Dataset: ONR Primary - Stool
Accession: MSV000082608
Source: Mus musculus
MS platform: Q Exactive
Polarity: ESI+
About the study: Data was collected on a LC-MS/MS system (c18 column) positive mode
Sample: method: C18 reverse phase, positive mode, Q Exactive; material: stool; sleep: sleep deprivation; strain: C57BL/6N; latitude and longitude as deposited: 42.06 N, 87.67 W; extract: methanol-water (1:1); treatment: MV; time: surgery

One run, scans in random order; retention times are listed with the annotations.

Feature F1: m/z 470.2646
206.1173   100 [C12H16NO2+], 177.0544   98 [C10H9O3+], 470.2640   69 [precursor], 294.2170   48 [C16H28N3O2+ (loss of C10H8O3)], 72.0811   42 [C4H10N+], 145.0288   37 [C9H5O2+]
70.0655   33 [C4H8N+], 86.0965   23 [C5H12N+], 229.1548   12 [C11H21N2O3+], 223.1439   9 [C12H19N2O2+], 277.1912   9 [C16H25N2O2+ (loss of C10H11NO3)], 205.1334   8 [C12H17N2O+]
175.0731   7, 178.0578   7, 128.0705   7 [C6H10NO2+], 355.6520   7, 140.0302   6
Feature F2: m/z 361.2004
361.2004   100 [precursor], 173.0958   20 [C12H13O+ (loss of C9H16O4)], 161.0965   13 [C11H13O+], 343.1917   9 [C21H27O4+ (loss of H2O)], 105.0701   6 [C8H9+], 163.1123   6 [C11H15O+ (loss of C10H14O4)]
155.0855   6 [C12H11+], 207.1025   6, 191.1068   5 [C12H15O2+ (loss of C9H14O3)], 131.0857   5 [C10H11+], 231.1377   5 [C15H19O2+ (loss of C6H10O3)], 133.1009   4 [C10H13+]
93.0701   4 [C7H9+], 307.1680   4 [C21H23O2+ (loss of 3 H2O)], 107.0856   4 [C8H11+], 149.0958   4 [C10H13O+], 145.1012   3 [C11H13+], 121.0651   3 [C8H9O+]
279.1756   3, 229.1227   3 [C15H17O2+ (loss of C6H12O3)], 163.0758   3 [C10H11O2+ (loss of C11H18O3)], 97.0649   3 [C6H9O+], 119.0855   3 [C9H11+], 181.0865   3 [C10H13O3+ (loss of C11H16O2)]
143.0861   3 [C11H11+], 109.1015   3 [C8H13+], 189.0918   3 [C12H13O2+ (loss of C9H16O3)], 171.0804   3 [C12H11O+ (loss of C9H18O4)]
Feature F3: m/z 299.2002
299.1994   100 [precursor], 253.1956   31 [C19H25+ (loss of CH2O2)], 145.1010   14 [C11H13+ (loss of C9H14O2)], 105.0698   11 [C8H9+ (loss of C12H18O2)], 281.1884   10, 197.1322   10 [C15H17+ (loss of C5H10O2)]
133.1013   10 [C10H13+ (loss of C10H14O2)], 214.1712   9 [C16H22+•], 171.1172   9 [C13H15+ (loss of C7H12O2)], 131.0855   8 [C10H11+ (loss of C10H16O2)], 125.1116   8, 159.1163   7 [C12H15+ (loss of C8H12O2)]
121.1015   7 [C9H13+ (loss of C11H14O2)], 107.0856   7 [C8H11+ (loss of C12H16O2)], 185.1318   6 [C14H17+ (loss of C6H10O2)], 135.1162   6 [C10H15+ (loss of C10H12O2)], 205.1557   6, 119.0854   6 [C9H11+ (loss of C11H16O2)]
219.0797   6, 79.8876   6, 61.9135   5, 215.7712   5
Feature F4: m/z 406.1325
406.1315   100 [precursor], 84.0809   12 [C5H10N+], 226.0690   11 [C8H13NNaO5+ (loss of C6H12O6)], 203.0527   9 [C6H12NaO6+], 84.0444   6 [C4H6NO+], 97.0285   3 [C5H5O2+]
110.0712   3, 126.0545   3 [C6H8NO2+], 244.0798   2 [C8H15NNaO6+ (loss of C6H10O5)], 213.0007   2 [C6H6NaO7+ (loss of C8H19NO4)], 70.0653   2 [C4H8N+], 128.0709   2 [C6H10NO2+]
102.0548   2 [C4H8NO2+], 116.0706   2 [C5H10NO2+], 275.0090   2, 73.0289   2 [C3H5O2+], 129.1024   1, 56.0585   1
Feature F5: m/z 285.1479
147.0802   100 [C10H11O+ (loss of C8H10O2)], 173.0959   97 [C12H13O+ (loss of C6H8O2)], 133.0647   81 [C9H9O+ (loss of C9H12O2)], 239.1062   68 [C16H15O2+ (loss of C2H6O)], 191.1063   39 [C12H15O2+ (loss of C6H6O)], 267.1385   27 [C18H19O2+ (loss of H2O)]
107.0492   27 [C7H7O+ (loss of C11H14O2)], 240.1961   26, 121.0648   25 [C8H9O+ (loss of C10H12O2)], 145.0641   13 [C10H9O+ (loss of C8H12O2)], 105.0700   11 [C8H9+ (loss of C10H12O3)], 267.1740   10
173.1317   9 [C13H17+ (loss of C5H4O3)], 247.8039   8, 70.0651   8, 220.8114   7, 239.1787   7, 183.8147   7
226.0714   7, 119.0853   6 [C9H11+ (loss of C9H10O3)]
Feature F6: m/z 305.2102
149.1326   100 [C11H17+ (loss of C8H12O3)], 305.2107   84 [precursor], 135.1168   65 [C10H15+ (loss of C9H14O3)], 229.1949   57, 125.0961   34 [C8H13O+ (loss of C11H16O2)], 107.0854   33 [C8H11+ (loss of C11H18O3)]
95.0855   31 [C7H11+], 81.0700   28 [C6H9+], 121.1011   26 [C9H13+ (loss of C10H16O3)], 180.1022   25, 147.1161   23 [C11H15+ (loss of C8H14O3)], 93.0698   22 [C7H9+]
109.1013   19 [C8H13+ (loss of C11H16O3)], 119.0856   18 [C9H11+ (loss of C10H18O3)], 153.0908   17, 223.1326   16 [C13H19O3+ (loss of C6H10)], 133.1015   15 [C10H13+ (loss of C9H16O3)], 159.1169   13 [C12H15+ (loss of C7H14O3)]
241.1948   13 [C18H25+ (loss of CH2O2 + H2O)], 173.1326   13 [C13H17+ (loss of C6H12O3)], 105.0698   13 [C8H9+], 175.1481   13 [C13H19+ (loss of C6H10O3)], 161.1323   12 [C12H17+ (loss of C7H12O3)], 145.1010   8 [C11H13+ (loss of C8H16O3)]
287.2018   7, 231.2107   7 [C17H27+ (loss of C2H2O3)], 79.0544   7 [C6H7+], 111.0801   6 [C7H11O+ (loss of C12H18O2)]
Feature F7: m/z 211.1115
211.1114   100 [precursor], 169.1011   66 [C13H13+ (loss of C2H2O)], 183.1170   41 [C14H15+ (loss of CO)], 168.0928   38 [C13H12+•], 182.1084   20 [C14H14+•], 155.0852   19 [C12H11+ (loss of C3H4O)]
81.0334   9 [C5H5O+ (loss of C10H10)], 128.9511   6, 83.0855   6, 147.1172   5, 146.8803   5, 193.1230   5
165.0911   5, 199.7892   5, 198.8632   4, 143.0060   4, 95.0855   4 [C7H11+ (loss of C8H4O)], 95.0491   4 [C6H7O+ (loss of C9H8)]
156.0982   4, 77.8861   4
Feature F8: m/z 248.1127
248.1128   100 [precursor], 98.0599   42 [C5H8NO+ (loss of C5H10O5)], 230.1016   40 [C10H16NO5+ (loss of H2O)], 87.0440   32 [C4H7O2+ (loss of C6H11NO4)], 147.0135   30, 84.0808   27 [C5H10N+ (loss of C5H8O6)]
182.0809   27 [C9H12NO3+ (loss of CH6O3)], 189.0241   25, 86.0600   24 [C4H8NO+ (loss of C6H10O5)], 129.0030   23, 116.0704   23 [C5H10NO2+ (loss of C5H8O4)], 143.0186   21
97.0283   19 [C5H5O2+ (loss of C5H13NO4)], 128.0704   15 [C6H10NO2+ (loss of C4H8O4)], 161.0291   14, 72.0810   14 [C4H10N+ (loss of C6H8O6)], 130.0860   12 [C6H12NO2+ (loss of C4H6O4)], 212.0912   11 [C10H14NO4+ (loss of 2 H2O)]
194.0806   11 [C10H12NO3+ (loss of 3 H2O)], 69.0337   10 [C4H5O+ (loss of C6H13NO5)], 70.0654   10 [C4H8N+ (loss of C6H10O6)], 96.0442   9 [C5H6NO+ (loss of C5H12O5)], 164.0702   9 [C9H10NO2+ (loss of CH8O4)], 104.0706   9 [C4H10NO2+ (loss of C6H8O4)]
84.0443   8 [C4H6NO+ (loss of C6H12O5)], 85.0283   8 [C4H5O2+ (loss of C6H13NO4)], 74.0601   7 [C3H8NO+ (loss of C7H10O5)], 81.0334   7 [C5H5O+ (loss of C5H13NO5)]
Feature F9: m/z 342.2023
342.2022   100 [precursor], 110.0712   54 [C5H8N3+], 296.1969   38 [C15H26N3O3+ (loss of CH2O2)], 156.0770   17 [C6H10N3O2+ (loss of C10H18O3)], 70.0654   8 [C4H8N+], 84.0804   5 [C5H10N+]
111.0746   5, 84.0448   5 [C4H6NO+], 155.1203   4, 216.1233   4 [C10H18NO4+ (loss of C6H10N2O)], 286.1037   4, 215.1984   4
57.9311   3
Feature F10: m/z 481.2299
481.2304   100 [precursor], 269.1902   15 [C19H25O+], 287.1996   15 [C19H27O2+ (loss of C6H7N2NaO4)], 255.0637   9, 126.0215   6, 339.9219   5
429.0620   5, 159.1156   5, 110.0714   4, 428.8085   4, 222.8215   4, 84.0803   4 [C5H10N+]
289.1654   4 [C14H25O6+ (loss of C11H9N2Na)], 135.1162   4 [C10H15+]
Feature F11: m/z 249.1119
249.1117   100 [precursor], 159.0809   26 [C11H11O+ (loss of C3H6O3)], 131.0859   18 [C10H11+ (loss of C4H6O4)], 187.0755   17 [C12H11O2+ (loss of C2H6O2)], 189.0909   9 [C12H13O2+ (loss of C2H4O2)], 137.0605   7
204.0793   7, 231.1003   6, 157.0644   6 [C11H9O+ (loss of C3H8O3)], 84.9603   6, 199.0753   5 [C13H11O2+ (loss of CH6O2)], 171.0808   5 [C12H11O+ (loss of C2H6O3)]
161.0965   4 [C11H13O+ (loss of C3H4O3)], 216.0776   4 [C13H12O3+•], 129.0702   4 [C10H9+ (loss of C4H8O4)], 135.0801   4 [C9H11O+ (loss of C5H6O3)], 120.1137   4, 188.0806   4
Feature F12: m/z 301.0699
301.0702   100 [precursor], 286.0465   25 [C15H10O6+•], 159.1168   3, 145.1007   3, 147.1166   2, 107.0852   2
255.2099   2, 133.1012   2, 81.0701   2, 157.1015   2, 171.1170   2, 255.1742   2
119.0856   2, 121.1013   2, 258.0530   2, 237.1647   2, 105.0696   2 [C8H9+ (loss of C8H4O6)], 109.1012   2
95.0856   2, 82.9295   1, 86.0963   1
Feature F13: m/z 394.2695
206.1539   100 [C13H20NO+ (loss of C8H16N2O3)], 121.1011   60 [C9H13+], 150.0912   39 [C9H12NO+], 98.0596   38 [C5H8NO+], 376.2579   33 [C21H34N3O3+ (loss of H2O)], 235.1443   29 [C13H19N2O2+ (loss of C8H17NO2)]
124.0755   18 [C7H10NO+], 93.0699   18 [C7H9+], 291.2068   18 [C17H27N2O2+ (loss of C4H9NO2)], 86.0966   8 [C5H12N+], 70.0654   7 [C4H8N+], 136.0756   6 [C8H10NO+]
209.1280   6 [C11H17N2O2+ (loss of C10H19NO2)], 192.8378   5, 265.7482   5, 365.1999   5, 84.0810   5 [C5H10N+], 241.1844   5
95.9912   5
Feature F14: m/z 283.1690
283.1689   100 [precursor], 237.1634   27 [C18H21+ (loss of CH2O2)], 131.0854   9 [C10H11+ (loss of C9H12O2)], 189.0904   9 [C12H13O2+ (loss of C7H10)], 81.0701   6 [C6H9+], 95.0853   6 [C7H11+ (loss of C12H12O2)]
227.1064   5 [C15H15O2+ (loss of C4H8)], 157.1009   5 [C12H13+ (loss of C7H10O2)], 147.1170   5 [C11H15+ (loss of C8H8O2)], 69.0700   5 [C5H9+], 281.2861   5, 199.9878   5
Feature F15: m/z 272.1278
272.1277   100 [precursor], 254.1177   8 [C16H16NO2+ (loss of H2O)], 148.0758   3 [C9H10NO+ (loss of C7H8O2)], 145.1012   3 [C11H13+ (loss of C5H5NO3)], 212.1066   3 [C14H14NO+ (loss of C2H4O2)], 147.1165   3 [C11H15+ (loss of C5H3NO3)]
257.1037   3 [C15H15NO3+•], 228.0475   2, 253.1952   2, 183.0796   2 [C13H11O+ (loss of C3H7NO2)], 107.0485   2 [C7H7O+ (loss of C9H11NO2)], 213.1634   2
159.1160   2 [C12H15+ (loss of C4H3NO3)], 249.9690   2, 189.0760   2, 95.0850   2 [C7H11+ (loss of C9H7NO3)], 102.9534   2
Feature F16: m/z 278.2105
149.0597   100 [C9H9O2+ (loss of C8H19N)], 278.2111   92 [precursor], 163.0752   40 [C10H11O2+ (loss of C7H17N)], 261.1846   38 [C17H25O2+ (loss of NH3)], 93.0697   11 [C7H9+ (loss of C10H19NO2)], 81.0699   11 [C6H9+ (loss of C11H19NO2)]
121.1009   10 [C9H13+ (loss of C8H15NO2)], 131.0488   10 [C9H7O+ (loss of C8H21NO)], 107.0854   10 [C8H11+ (loss of C9H17NO2)], 145.0647   10 [C10H9O+ (loss of C7H19NO)], 95.0853   10 [C7H11+ (loss of C10H17NO2)], 178.1591   9 [C12H20N+ (loss of C5H8O2)]
135.1165   9 [C10H15+ (loss of C7H13NO2)], 67.0544   8 [C5H7+], 79.0543   7 [C6H7+ (loss of C11H21NO2)], 69.0700   4 [C5H9+], 149.1319   4 [C11H17+ (loss of C6H11NO2)], 177.0907   4
91.0541   4, 55.0546   4, 109.1010   3, 262.1889   3, 193.0134   3, 161.0958   3
259.2049   3, 105.0701   3, 163.1481   2, 137.0599   2
Feature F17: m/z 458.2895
458.2891   100 [precursor], 72.0810   55 [C4H10N+], 91.0541   33 [C7H7+], 366.2279   14 [C20H32NO5+ (loss of C7H8)], 95.0857   11 [C7H11+], 109.1013   5 [C8H13+]
84.0808   5 [C5H10N+], 107.0856   4 [C8H11+], 139.1117   4 [C9H15O+], 119.0857   3 [C9H11+], 149.1320   3 [C11H17+], 280.1743   3
161.1326   2 [C12H17+], 147.1175   2 [C11H15+], 83.0034   2
Feature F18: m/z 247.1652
86.0965   100 [C5H12N+ (loss of C6H11NO4)], 146.1176   89 [C7H16NO2+ (loss of C4H7NO2)], 74.0602   53 [C3H8NO+ (loss of C8H15NO3)], 187.1441   31 [C9H19N2O2+ (loss of C2H4O2)], 87.0999   27, 247.1674   9 [precursor]
70.0654   9 [C4H8N+ (loss of C7H15NO4)], 69.0704   7 [C5H9+ (loss of C6H14N2O4)], 84.0443   6 [C4H6NO+ (loss of C7H17NO3)], 159.1852   6, 56.0499   6 [C3H6N+ (loss of C8H17NO4)], 106.9297   5
58.0654   5 [C3H8N+ (loss of C8H15NO4)]

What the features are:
F1 (470.2646): C26H36N3O5+; most likely C26H35N3O5 as [M+H]+. No structure assigned. Retention time: 3.0 min.
Ranked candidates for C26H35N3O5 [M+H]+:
  COc1cc(C=CC(=O)N(CCCCN)CCCNC(=O)CCc2ccc(O)cc2)ccc1O (in silico) 9%
  COc1cc(C=CC(=O)NCCCCNCCCNC(=O)CCc2ccc(O)cc2)ccc1O (in silico) 7%
  not listed 84%
F2 (361.2004): Level 4: C21H29O5+. Retention time: 4.0 min.
F3 (299.2002): The ion is C20H27O2+. Likely class: Prenol lipids. (p = 1.00). Retention time: 3.3 min.
F4 (406.1325): [M+Na]+ of C14H25NO11: Glycan Lacto-N-biose, CC(=O)NC1C(O)OC(CO)C(O)C1OC1OC(CO)C(O)C(O)C1O, or an isomer much like it. Likely class: Organooxygen compounds. (p = 0.92). Retention time: 0.3 min.
Ranked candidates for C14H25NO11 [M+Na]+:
  GlcNAcbeta1-3Galbeta, CC(=O)NC1C(OC2C(O)C(O)OC(CO)C2O)OC(CO)C(O)C1O 18%
  beta-GalNAc-(1->4)-Gal, CC(=O)NC1C(OC2C(CO)OC(O)C(O)C2O)OC(CO)C(O)C1O 6%
  Glycan Lacto-N-biose, CC(=O)NC1C(O)OC(CO)C(O)C1OC1OC(CO)C(O)C(O)C1O 4%
  1D-myo-inositol 2-acetamido-2-deoxy-glucopyranoside, CC(=O)NC1C(OC2C(O)C(O)C(O)C(O)C2O)OC(CO)C(O)C1O 3%
  CC(=O)NC1C(CO)OC(O)C(O)C1OC1OC(CO)C(O)C(O)C1O 3%
  not listed 66%
F5 (285.1479): The ion is C18H21O3+. Retention time: 3.2 min.
F6 (305.2102): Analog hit: FA 18:3;O | [M+H-H2O]+ | delta +27.9949 | +CO. 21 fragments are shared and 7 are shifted. That gives C19H29O3+. The scaffold is a hypothesis. Retention time: 4.6 min.
F7 (211.1115): The ion is C15H15O+. Retention time: 3.8 min.
F8 (248.1127): The ion is C10H18NO6+. Retention time: 0.3 min.
F9 (342.2023): C16H28N3O5+; most likely C16H27N3O5 as [M+H]+. No structure assigned. Retention time: 0.7 min.
Ranked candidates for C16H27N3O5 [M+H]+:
  O=C(CC(O)CCCCCCCO)NC(Cc1cnc[nH]1)C(=O)O (in silico) 16%
  not listed 84%
F10 (481.2299): C25H34N2NaO6+; most likely C25H34N2O6 as [M+Na]+. No structure assigned. Another ion of the same compound would help confirm this. Retention time: 3.6 min.
F11 (249.1119): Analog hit: 1-[3-hydroxy-2-(2-hydroxypropan-2-yl)-2,3-dihydro-1-benzofuran-5-yl]ethanone | CC(=O)c1ccc2c(c1)C(O)C(C(C)(C)O)O2 | [M+H-H2O]+ | delta +30.0106 | +CH2O. (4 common, 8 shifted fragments) That gives C14H17O4+. The scaffold is a hypothesis. Retention time: 3.5 min.
F12 (301.0699): The ion is C16H13O6+. Retention time: 4.4 min.
F13 (394.2695): Ion formula probably C21H36N3O4+. (p = 0.80). Retention time: 2.8 min.
F14 (283.1690): The ion is C19H23O2+. May be an in-source fragment. (p = 0.98). Retention time: 4.0 min.
F15 (272.1278): The ion is C16H18NO3+. Retention time: 4.5 min.
F16 (278.2105): The ion is C17H28NO2+. Retention time: 4.1 min.
F17 (458.2895): Ion formula probably C27H40NO5+. (p = 0.82). Retention time: 3.8 min.
F18 (247.1652): Level 3: related to the [M+H]+ ion of Thr-Ile, CCC(C)C(NC(=O)C(N)C(C)O)C(=O)O, with +CH2 (+14.0157 Da). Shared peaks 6, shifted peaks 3. Formula C11H22N2O4, [M+H]+. Most simply one more CH2 (methylated form or homolog), position undetermined. The formula is firmer than the structure. Retention time: 2.2 min.
